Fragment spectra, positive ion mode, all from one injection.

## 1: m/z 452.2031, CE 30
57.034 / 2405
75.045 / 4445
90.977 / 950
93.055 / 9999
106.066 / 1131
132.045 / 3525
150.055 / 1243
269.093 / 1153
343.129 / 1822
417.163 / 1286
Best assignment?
C21H30N3O8+; most likely C21H26N2O8 as [M+NH4]+. No structure assigned. Confidence 0.94. RT 4.2 min.
Chance of each structure for C21H26N2O8 [M+NH4]+: O=C(Nc1ccc(Cc2ccc(NC(=O)OCC(O)CO)cc2)cc1)OCC(O)CO (in silico) (0.21); O=C(Nc1ccc(Cc2ccc(NC(=O)OC(CO)CO)cc2)cc1)OC(CO)CO (0.06); not listed (0.73)
Annotated peaks: 57.034 = C3H5O+; 75.045 = C3H7O2+; 93.055 = C3H9O3+; 106.066 = C7H8N+; 132.045 = C8H6NO+; 150.055 = C8H8NO2+; 343.129 = C18H19N2O5+

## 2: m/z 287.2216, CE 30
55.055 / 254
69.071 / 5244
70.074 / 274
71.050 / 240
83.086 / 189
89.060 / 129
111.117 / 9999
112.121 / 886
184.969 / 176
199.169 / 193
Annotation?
Level 2: 2,2,4-Trimethyl-1,3-pentadienol diisobutyrate | C16H30O4 | [M+H]+ | CC(C)C(=O)OCC(C)(C)C(OC(=O)C(C)C)C(C)C. RT 3.5 min.
Annotated peaks: 55.055 = C4H7+; 69.071 = C5H9+; 71.050 = C4H7O+; 111.117 = C8H15+

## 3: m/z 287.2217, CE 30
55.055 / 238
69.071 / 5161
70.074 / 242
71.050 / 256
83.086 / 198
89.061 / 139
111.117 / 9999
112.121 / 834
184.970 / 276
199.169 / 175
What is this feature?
Neutral formula C16H30O4 ([M+H]+); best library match 2,2,4-Trimethyl-1,3-pentadienol diisobutyrate, SMILES O(C(=O)C(C)C)C(C(C)C)C(C)(C)COC(=O)C(C)C. Regioisomers cannot be ruled out by MS2. RT 4.9 min.
Annotated peaks: 55.055 = C4H7+; 69.071 = C5H9+; 71.050 = C4H7O+; 111.117 = C8H15+

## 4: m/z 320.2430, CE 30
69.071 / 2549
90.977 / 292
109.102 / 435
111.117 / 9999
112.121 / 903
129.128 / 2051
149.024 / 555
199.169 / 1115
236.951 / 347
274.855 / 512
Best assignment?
C16H34NO5+; most likely C16H30O5 as [M+NH4]+. No structure assigned. Confidence 0.96. RT 4.7 min.
Annotated peaks: 69.071 = C5H9+; 109.102 = C8H13+; 111.117 = C8H15+; 129.128 = C8H17O+; 199.169 = C12H23O2+

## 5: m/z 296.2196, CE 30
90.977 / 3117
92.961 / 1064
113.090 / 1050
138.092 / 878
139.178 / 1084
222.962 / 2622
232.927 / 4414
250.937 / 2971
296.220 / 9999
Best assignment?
No annotation. RT 3.9 min.

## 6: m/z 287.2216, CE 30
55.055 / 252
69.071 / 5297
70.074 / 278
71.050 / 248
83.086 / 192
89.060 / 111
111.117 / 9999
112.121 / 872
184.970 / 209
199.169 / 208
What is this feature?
[M+H]+ of 2,2,4-Trimethyl-1,3-pentadienol diisobutyrate (C16H30O4); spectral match. CC(C)C(=O)OCC(C)(C)C(OC(=O)C(C)C)C(C)C. RT 4.3 min.
Annotated peaks: 55.055 = C4H7+; 69.071 = C5H9+; 71.050 = C4H7O+; 111.117 = C8H15+

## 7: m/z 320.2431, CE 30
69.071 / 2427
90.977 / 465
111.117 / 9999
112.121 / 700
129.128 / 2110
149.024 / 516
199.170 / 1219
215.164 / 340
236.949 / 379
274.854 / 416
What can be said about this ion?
C16H34NO5+; most likely C16H30O5 as [M+NH4]+. No structure assigned. Confidence 0.95. RT 5.3 min.
Annotated peaks: 69.071 = C5H9+; 111.117 = C8H15+; 129.128 = C8H17O+; 199.170 = C12H23O2+

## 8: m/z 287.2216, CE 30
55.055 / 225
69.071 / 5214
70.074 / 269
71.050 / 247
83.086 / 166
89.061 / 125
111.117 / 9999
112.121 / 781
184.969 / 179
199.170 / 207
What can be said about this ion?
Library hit: 2,2,4-Trimethyl-1,3-pentadienol diisobutyrate; C16H30O4; [M+H]+; CC(C)C(=O)OCC(C)(C)C(OC(=O)C(C)C)C(C)C. RT 3.8 min.
Annotated peaks: 55.055 = C4H7+; 69.071 = C5H9+; 71.050 = C4H7O+; 111.117 = C8H15+

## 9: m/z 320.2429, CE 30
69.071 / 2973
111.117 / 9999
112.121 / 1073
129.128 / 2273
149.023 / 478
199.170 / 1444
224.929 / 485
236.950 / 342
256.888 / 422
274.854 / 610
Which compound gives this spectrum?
C16H34NO5+; most likely C16H30O5 as [M+NH4]+. No structure assigned. Confidence 0.95. RT 4.1 min.
Annotated peaks: 69.071 = C5H9+; 111.117 = C8H15+; 129.128 = C8H17O+; 199.170 = C12H23O2+

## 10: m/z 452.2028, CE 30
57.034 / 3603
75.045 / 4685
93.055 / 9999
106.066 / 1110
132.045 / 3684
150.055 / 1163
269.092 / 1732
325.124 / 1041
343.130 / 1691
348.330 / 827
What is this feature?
C21H30N3O8+; most likely C21H26N2O8 as [M+NH4]+. No structure assigned. Confidence 0.94. RT 4.8 min.
Chance of each structure for C21H26N2O8 [M+NH4]+: O=C(Nc1ccc(Cc2ccc(NC(=O)OCC(O)CO)cc2)cc1)OCC(O)CO (in silico) (0.21); O=C(Nc1ccc(Cc2ccc(NC(=O)OC(CO)CO)cc2)cc1)OC(CO)CO (0.06); not listed (0.73)
Annotated peaks: 57.034 = C3H5O+; 75.045 = C3H7O2+; 93.055 = C3H9O3+; 106.066 = C7H8N+; 132.045 = C8H6NO+; 150.055 = C8H8NO2+; 343.130 = C18H19N2O5+

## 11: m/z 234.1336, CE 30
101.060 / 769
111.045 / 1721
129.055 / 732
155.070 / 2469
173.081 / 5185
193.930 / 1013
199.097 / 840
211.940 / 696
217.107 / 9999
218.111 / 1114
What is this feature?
The ion is C10H20NO5+. Confidence 1.00. RT 5.1 min.
Annotated peaks: 101.060 = C5H9O2+; 111.045 = C6H7O2+; 129.055 = C6H9O3+; 155.070 = C8H11O3+ loss of C2H9NO2; 173.081 = C8H13O4+ loss of C2H7NO; 199.097 = C10H15O4+ loss of H2O + NH3; 217.107 = C10H17O5+ loss of NH3

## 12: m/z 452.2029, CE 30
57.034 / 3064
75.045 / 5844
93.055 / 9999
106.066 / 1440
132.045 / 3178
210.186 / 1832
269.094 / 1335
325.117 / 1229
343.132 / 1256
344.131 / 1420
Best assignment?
C21H30N3O8+; most likely C21H26N2O8 as [M+NH4]+. No structure assigned. Confidence 0.93. RT 5.6 min.
Chance of each structure for C21H26N2O8 [M+NH4]+: O=C(Nc1ccc(Cc2ccc(NC(=O)OCC(O)CO)cc2)cc1)OCC(O)CO (in silico) (0.21); O=C(Nc1ccc(Cc2ccc(NC(=O)OC(CO)CO)cc2)cc1)OC(CO)CO (0.06); not listed (0.73)
Annotated peaks: 57.034 = C3H5O+; 75.045 = C3H7O2+; 93.055 = C3H9O3+; 106.066 = C7H8N+; 132.045 = C8H6NO+; 210.186 = C13H24NO+; 325.117 = C15H19NO7+•

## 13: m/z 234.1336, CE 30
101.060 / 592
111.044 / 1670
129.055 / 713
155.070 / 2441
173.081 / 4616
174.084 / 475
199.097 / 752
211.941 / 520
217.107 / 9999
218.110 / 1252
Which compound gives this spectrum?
The ion is C10H20NO5+. Confidence 1.00. RT 3.9 min.
Annotated peaks: 101.060 = C5H9O2+; 111.044 = C6H7O2+; 129.055 = C6H9O3+; 155.070 = C8H11O3+ loss of C2H9NO2; 173.081 = C8H13O4+ loss of C2H7NO; 199.097 = C10H15O4+ loss of H2O + NH3; 217.107 = C10H17O5+ loss of NH3

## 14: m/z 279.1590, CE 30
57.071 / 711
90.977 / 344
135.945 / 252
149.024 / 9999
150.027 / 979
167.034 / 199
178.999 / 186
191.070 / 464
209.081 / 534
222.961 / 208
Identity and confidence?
C16H23O4+; most likely C16H22O4 as [M+H]+. No structure assigned. Likely class: Benzene and substituted derivatives. Confidence 0.92. RT 5.9 min.
Chance of each structure for C16H22O4 [M+H]+: 2-O-pentan-2-yl 1-O-propyl benzene-1,2-dicarboxylate, CCCOC(=O)c1ccccc1C(=O)OC(C)CCC (0.05); Dibutyl phthalate, CCCCOC(=O)c1ccccc1C(=O)OCCCC (0.04); Diisobutyl phthalate, CC(C)COC(=O)c1ccccc1C(=O)OCC(C)C (0.03); not listed (0.88)
Annotated peaks: 57.071 = C4H9+; 149.024 = C8H5O3+; 191.070 = C11H11O3+ loss of C5H12O; 209.081 = C11H13O4+ loss of C5H10

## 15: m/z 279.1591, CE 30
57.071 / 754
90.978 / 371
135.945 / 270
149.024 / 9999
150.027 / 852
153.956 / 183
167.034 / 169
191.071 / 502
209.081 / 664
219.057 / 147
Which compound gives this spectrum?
C16H23O4+; most likely C16H22O4 as [M+H]+. No structure assigned. Confidence 0.93. RT 4.7 min.
Chance of each structure for C16H22O4 [M+H]+: 2-O-pentan-2-yl 1-O-propyl benzene-1,2-dicarboxylate, CCCOC(=O)c1ccccc1C(=O)OC(C)CCC (0.05); Dibutyl phthalate, CCCCOC(=O)c1ccccc1C(=O)OCCCC (0.04); Diisobutyl phthalate, CC(C)COC(=O)c1ccccc1C(=O)OCC(C)C (0.03); not listed (0.88)
Annotated peaks: 57.071 = C4H9+; 149.024 = C8H5O3+; 191.071 = C11H11O3+ loss of C5H12O; 209.081 = C11H13O4+ loss of C5H10

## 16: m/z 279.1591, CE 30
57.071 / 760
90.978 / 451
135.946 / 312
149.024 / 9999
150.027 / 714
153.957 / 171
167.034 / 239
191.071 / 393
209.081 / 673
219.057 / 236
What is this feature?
C16H23O4+; most likely C16H22O4 as [M+H]+. No structure assigned. Likely class: Benzene and substituted derivatives. Confidence 0.92. RT 5.3 min.
Chance of each structure for C16H22O4 [M+H]+: 2-O-pentan-2-yl 1-O-propyl benzene-1,2-dicarboxylate, CCCOC(=O)c1ccccc1C(=O)OC(C)CCC (0.05); Dibutyl phthalate, CCCCOC(=O)c1ccccc1C(=O)OCCCC (0.04); Diisobutyl phthalate, CC(C)COC(=O)c1ccccc1C(=O)OCC(C)C (0.03); not listed (0.88)
Annotated peaks: 57.071 = C4H9+; 149.024 = C8H5O3+; 209.081 = C11H13O4+ loss of C5H10

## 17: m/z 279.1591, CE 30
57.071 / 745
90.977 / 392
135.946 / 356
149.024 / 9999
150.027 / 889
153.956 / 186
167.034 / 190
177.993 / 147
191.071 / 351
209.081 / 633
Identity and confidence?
C16H23O4+; most likely C16H22O4 as [M+H]+. No structure assigned. Confidence 0.98. RT 4.2 min.
Chance of each structure for C16H22O4 [M+H]+: Dibutyl phthalate, CCCCOC(=O)c1ccccc1C(=O)OCCCC (0.30); Diisobutyl phthalate, CC(C)COC(=O)c1ccccc1C(=O)OCC(C)C (0.11); not listed (0.59)
Annotated peaks: 57.071 = C4H9+; 149.024 = C8H5O3+; 209.081 = C11H13O4+ loss of C5H10

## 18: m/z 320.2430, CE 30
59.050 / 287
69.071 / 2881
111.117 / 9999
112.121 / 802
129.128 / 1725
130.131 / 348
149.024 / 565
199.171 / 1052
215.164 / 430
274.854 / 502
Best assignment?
C16H34NO5+; most likely C16H30O5 as [M+NH4]+. No structure assigned. Confidence 0.95. RT 3.8 min.
Annotated peaks: 69.071 = C5H9+; 111.117 = C8H15+; 129.128 = C8H17O+; 199.171 = C12H23O2+; 215.164 = C12H23O3+

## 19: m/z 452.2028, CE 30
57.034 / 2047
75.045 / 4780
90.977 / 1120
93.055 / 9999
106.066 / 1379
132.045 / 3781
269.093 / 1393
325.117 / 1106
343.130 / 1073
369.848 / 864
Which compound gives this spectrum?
C21H30N3O8+; most likely C21H26N2O8 as [M+NH4]+. No structure assigned. Confidence 0.92. RT 4.5 min.
Chance of each structure for C21H26N2O8 [M+NH4]+: O=C(Nc1ccc(Cc2ccc(NC(=O)OCC(O)CO)cc2)cc1)OCC(O)CO (in silico) (0.21); O=C(Nc1ccc(Cc2ccc(NC(=O)OC(CO)CO)cc2)cc1)OC(CO)CO (0.06); not listed (0.73)
Annotated peaks: 57.034 = C3H5O+; 75.045 = C3H7O2+; 93.055 = C3H9O3+; 106.066 = C7H8N+; 132.045 = C8H6NO+; 325.117 = C15H19NO7+•; 343.130 = C18H19N2O5+

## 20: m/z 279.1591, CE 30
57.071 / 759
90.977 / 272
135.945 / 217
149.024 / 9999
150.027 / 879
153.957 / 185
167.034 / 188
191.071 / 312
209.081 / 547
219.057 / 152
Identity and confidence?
C16H23O4+; most likely C16H22O4 as [M+H]+. No structure assigned. Confidence 0.93. RT 3.6 min.
Chance of each structure for C16H22O4 [M+H]+: 2-O-pentan-2-yl 1-O-propyl benzene-1,2-dicarboxylate, CCCOC(=O)c1ccccc1C(=O)OC(C)CCC (0.05); Dibutyl phthalate, CCCCOC(=O)c1ccccc1C(=O)OCCCC (0.04); Diisobutyl phthalate, CC(C)COC(=O)c1ccccc1C(=O)OCC(C)C (0.03); not listed (0.88)
Annotated peaks: 57.071 = C4H9+; 149.024 = C8H5O3+; 209.081 = C11H13O4+ loss of C5H10

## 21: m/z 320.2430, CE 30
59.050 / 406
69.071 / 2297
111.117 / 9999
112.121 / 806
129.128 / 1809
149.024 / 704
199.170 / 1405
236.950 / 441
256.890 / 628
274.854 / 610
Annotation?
C16H34NO5+; most likely C16H30O5 as [M+NH4]+. No structure assigned. Confidence 0.95. RT 5.9 min.
Annotated peaks: 59.050 = C3H7O+; 69.071 = C5H9+; 111.117 = C8H15+; 129.128 = C8H17O+; 199.170 = C12H23O2+

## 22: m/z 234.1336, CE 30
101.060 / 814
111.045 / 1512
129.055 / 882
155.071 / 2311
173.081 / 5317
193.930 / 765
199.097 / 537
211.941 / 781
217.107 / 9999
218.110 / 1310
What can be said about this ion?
The ion is C10H20NO5+. Confidence 1.00. RT 4.3 min.
Annotated peaks: 101.060 = C5H9O2+; 111.045 = C6H7O2+; 129.055 = C6H9O3+; 155.071 = C8H11O3+ loss of C2H9NO2; 173.081 = C8H13O4+ loss of C2H7NO; 199.097 = C10H15O4+ loss of H2O + NH3; 217.107 = C10H17O5+ loss of NH3

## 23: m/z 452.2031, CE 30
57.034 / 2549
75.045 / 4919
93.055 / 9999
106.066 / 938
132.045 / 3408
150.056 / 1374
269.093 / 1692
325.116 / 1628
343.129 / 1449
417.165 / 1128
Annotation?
C21H30N3O8+; most likely C21H26N2O8 as [M+NH4]+. No structure assigned. Likely class: Benzene and substituted derivatives. Confidence 0.94. RT 3.9 min.
Chance of each structure for C21H26N2O8 [M+NH4]+: O=C(Nc1ccc(Cc2ccc(NC(=O)OCC(O)CO)cc2)cc1)OCC(O)CO (in silico) (0.21); O=C(Nc1ccc(Cc2ccc(NC(=O)OC(CO)CO)cc2)cc1)OC(CO)CO (0.06); not listed (0.73)
Annotated peaks: 57.034 = C3H5O+; 75.045 = C3H7O2+; 93.055 = C3H9O3+; 106.066 = C7H8N+; 132.045 = C8H6NO+; 150.056 = C8H8NO2+; 325.116 = C15H19NO7+•

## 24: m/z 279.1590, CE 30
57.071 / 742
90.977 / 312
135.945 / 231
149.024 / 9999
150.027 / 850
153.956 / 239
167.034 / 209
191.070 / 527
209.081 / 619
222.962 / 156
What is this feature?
C16H23O4+; most likely C16H22O4 as [M+H]+. No structure assigned. Confidence 0.93. RT 3.9 min.
Chance of each structure for C16H22O4 [M+H]+: 2-O-pentan-2-yl 1-O-propyl benzene-1,2-dicarboxylate, CCCOC(=O)c1ccccc1C(=O)OC(C)CCC (0.05); Dibutyl phthalate, CCCCOC(=O)c1ccccc1C(=O)OCCCC (0.04); Diisobutyl phthalate, CC(C)COC(=O)c1ccccc1C(=O)OCC(C)C (0.03); not listed (0.88)
Annotated peaks: 57.071 = C4H9+; 149.024 = C8H5O3+; 191.070 = C11H11O3+ loss of C5H12O; 209.081 = C11H13O4+ loss of C5H10

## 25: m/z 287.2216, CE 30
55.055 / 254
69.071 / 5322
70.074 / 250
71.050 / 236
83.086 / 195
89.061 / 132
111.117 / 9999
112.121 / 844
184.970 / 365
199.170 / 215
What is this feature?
[M+H]+ of 2,2,4-Trimethyl-1,3-pentadienol diisobutyrate (C16H30O4); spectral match. CC(C)C(=O)OCC(C)(C)C(OC(=O)C(C)C)C(C)C. RT 5.8 min.
Annotated peaks: 55.055 = C4H7+; 69.071 = C5H9+; 71.050 = C4H7O+; 111.117 = C8H15+

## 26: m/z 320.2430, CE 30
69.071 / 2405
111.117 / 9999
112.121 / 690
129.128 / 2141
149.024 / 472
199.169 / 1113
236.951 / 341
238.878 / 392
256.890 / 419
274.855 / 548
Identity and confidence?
C16H34NO5+; most likely C16H30O5 as [M+NH4]+. No structure assigned. Confidence 0.95. RT 4.4 min.
Annotated peaks: 69.071 = C5H9+; 111.117 = C8H15+; 129.128 = C8H17O+; 199.169 = C12H23O2+

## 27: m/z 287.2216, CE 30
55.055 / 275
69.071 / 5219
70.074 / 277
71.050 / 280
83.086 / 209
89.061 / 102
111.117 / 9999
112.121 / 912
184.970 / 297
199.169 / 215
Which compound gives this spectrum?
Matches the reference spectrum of 2,2,4-Trimethyl-1,3-pentadienol diisobutyrate. Formula C16H30O4, ion [M+H]+, structure CC(C)C(=O)OCC(C)(C)C(OC(=O)C(C)C)C(C)C. RT 5.3 min.
Annotated peaks: 55.055 = C4H7+; 69.071 = C5H9+; 71.050 = C4H7O+; 111.117 = C8H15+

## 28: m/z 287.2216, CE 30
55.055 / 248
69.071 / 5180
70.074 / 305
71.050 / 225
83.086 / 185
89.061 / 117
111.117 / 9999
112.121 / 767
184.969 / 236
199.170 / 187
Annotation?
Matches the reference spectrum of 2,2,4-Trimethyl-1,3-pentadienol diisobutyrate. Formula C16H30O4, ion [M+H]+, structure C(OC(=O)C(C)C)C(C)(C)C(OC(=O)C(C)C)C(C)C. RT 4.6 min.
Annotated peaks: 55.055 = C4H7+; 69.071 = C5H9+; 71.050 = C4H7O+; 111.117 = C8H15+

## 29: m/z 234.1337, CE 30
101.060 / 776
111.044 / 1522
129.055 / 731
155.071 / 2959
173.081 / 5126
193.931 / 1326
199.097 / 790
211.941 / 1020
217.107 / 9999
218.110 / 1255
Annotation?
The ion is C10H20NO5+. Confidence 1.00. RT 5.8 min.
Annotated peaks: 101.060 = C5H9O2+; 111.044 = C6H7O2+; 129.055 = C6H9O3+; 155.071 = C8H11O3+ loss of C2H9NO2; 173.081 = C8H13O4+ loss of C2H7NO; 199.097 = C10H15O4+ loss of H2O + NH3; 217.107 = C10H17O5+ loss of NH3

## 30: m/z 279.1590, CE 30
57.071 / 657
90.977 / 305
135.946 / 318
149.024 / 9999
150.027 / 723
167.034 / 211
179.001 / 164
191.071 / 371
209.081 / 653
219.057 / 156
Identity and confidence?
C16H23O4+; most likely C16H22O4 as [M+H]+. No structure assigned. Confidence 0.98. RT 5.0 min.
Chance of each structure for C16H22O4 [M+H]+: Dibutyl phthalate, CCCCOC(=O)c1ccccc1C(=O)OCCCC (0.30); Diisobutyl phthalate, CC(C)COC(=O)c1ccccc1C(=O)OCC(C)C (0.11); not listed (0.59)
Annotated peaks: 57.071 = C4H9+; 149.024 = C8H5O3+; 209.081 = C11H13O4+ loss of C5H10

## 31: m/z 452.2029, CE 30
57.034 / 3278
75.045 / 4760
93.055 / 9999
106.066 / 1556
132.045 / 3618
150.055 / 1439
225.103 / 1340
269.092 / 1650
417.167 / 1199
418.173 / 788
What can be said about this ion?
C21H30N3O8+; most likely C21H26N2O8 as [M+NH4]+. No structure assigned. Confidence 0.95. RT 5.1 min.
Chance of each structure for C21H26N2O8 [M+NH4]+: O=C(Nc1ccc(Cc2ccc(NC(=O)OCC(O)CO)cc2)cc1)OCC(O)CO (in silico) (0.21); O=C(Nc1ccc(Cc2ccc(NC(=O)OC(CO)CO)cc2)cc1)OC(CO)CO (0.06); not listed (0.73)
Annotated peaks: 57.034 = C3H5O+; 75.045 = C3H7O2+; 93.055 = C3H9O3+; 106.066 = C7H8N+; 132.045 = C8H6NO+; 150.055 = C8H8NO2+; 225.103 = C14H13N2O+; 417.167 = C21H25N2O7+ loss of H2O + NH3

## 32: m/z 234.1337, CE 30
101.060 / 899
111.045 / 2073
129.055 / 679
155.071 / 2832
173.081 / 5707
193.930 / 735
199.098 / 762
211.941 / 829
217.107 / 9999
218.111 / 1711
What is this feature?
The ion is C10H20NO5+. Confidence 1.00. RT 3.7 min.
Annotated peaks: 101.060 = C5H9O2+; 111.045 = C6H7O2+; 129.055 = C6H9O3+; 155.071 = C8H11O3+ loss of C2H9NO2; 173.081 = C8H13O4+ loss of C2H7NO; 199.098 = C10H15O4+ loss of H2O + NH3; 217.107 = C10H17O5+ loss of NH3

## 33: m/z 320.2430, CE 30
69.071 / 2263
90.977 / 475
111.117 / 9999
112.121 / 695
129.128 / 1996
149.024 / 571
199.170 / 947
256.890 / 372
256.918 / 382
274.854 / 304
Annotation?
C16H34NO5+; most likely C16H30O5 as [M+NH4]+. No structure assigned. Confidence 0.95. RT 5.6 min.
Annotated peaks: 69.071 = C5H9+; 111.117 = C8H15+; 129.128 = C8H17O+; 199.170 = C12H23O2+

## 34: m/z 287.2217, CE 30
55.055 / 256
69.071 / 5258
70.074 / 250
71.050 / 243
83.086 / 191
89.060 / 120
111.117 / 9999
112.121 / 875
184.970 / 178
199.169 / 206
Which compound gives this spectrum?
[M+H]+, C16H30O4, CC(C)C(=O)OCC(C)(C)C(OC(=O)C(C)C)C(C)C, 2,2,4-Trimethyl-1,3-pentadienol diisobutyrate [level 2]. RT 4.0 min.
Annotated peaks: 55.055 = C4H7+; 69.071 = C5H9+; 71.050 = C4H7O+; 111.117 = C8H15+

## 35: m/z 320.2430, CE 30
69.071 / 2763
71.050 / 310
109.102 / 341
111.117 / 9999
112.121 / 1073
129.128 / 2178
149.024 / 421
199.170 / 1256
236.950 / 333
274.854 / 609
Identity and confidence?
C16H34NO5+; most likely C16H30O5 as [M+NH4]+. No structure assigned. Confidence 0.95. RT 5.0 min.
Annotated peaks: 69.071 = C5H9+; 111.117 = C8H15+; 129.128 = C8H17O+; 199.170 = C12H23O2+

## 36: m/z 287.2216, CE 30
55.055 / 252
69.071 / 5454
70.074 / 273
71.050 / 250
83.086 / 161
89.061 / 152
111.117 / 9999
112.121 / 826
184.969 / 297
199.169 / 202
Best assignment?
[M+H]+, C16H30O4, CC(C)C(=O)OCC(C)(C)C(OC(=O)C(C)C)C(C)C, 2,2,4-Trimethyl-1,3-pentadienol diisobutyrate [level 2]. RT 5.6 min.
Annotated peaks: 55.055 = C4H7+; 69.071 = C5H9+; 71.050 = C4H7O+; 111.117 = C8H15+

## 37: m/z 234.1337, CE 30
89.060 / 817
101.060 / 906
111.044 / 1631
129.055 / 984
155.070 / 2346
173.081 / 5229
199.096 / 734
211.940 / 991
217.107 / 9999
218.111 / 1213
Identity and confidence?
The ion is C10H20NO5+. Confidence 1.00. RT 5.4 min.
Annotated peaks: 89.060 = C4H9O2+; 101.060 = C5H9O2+; 111.044 = C6H7O2+; 129.055 = C6H9O3+; 155.070 = C8H11O3+ loss of C2H9NO2; 173.081 = C8H13O4+ loss of C2H7NO; 217.107 = C10H17O5+ loss of NH3

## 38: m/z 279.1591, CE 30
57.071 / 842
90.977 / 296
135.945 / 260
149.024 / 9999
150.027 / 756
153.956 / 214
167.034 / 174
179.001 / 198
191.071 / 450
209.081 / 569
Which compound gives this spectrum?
C16H23O4+; most likely C16H22O4 as [M+H]+. No structure assigned. Confidence 0.93. RT 4.5 min.
Chance of each structure for C16H22O4 [M+H]+: 2-O-pentan-2-yl 1-O-propyl benzene-1,2-dicarboxylate, CCCOC(=O)c1ccccc1C(=O)OC(C)CCC (0.05); Dibutyl phthalate, CCCCOC(=O)c1ccccc1C(=O)OCCCC (0.04); Diisobutyl phthalate, CC(C)COC(=O)c1ccccc1C(=O)OCC(C)C (0.03); not listed (0.88)
Annotated peaks: 57.071 = C4H9+; 149.024 = C8H5O3+; 191.071 = C11H11O3+ loss of C5H12O; 209.081 = C11H13O4+ loss of C5H10

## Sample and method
Study organism: Reticulitermes speratus
Instrument: Q Exactive
Run details: organism: Reticulitermes speratus; tissue: Primary king midgut content; isolate: PKMC_MT548; sex: male
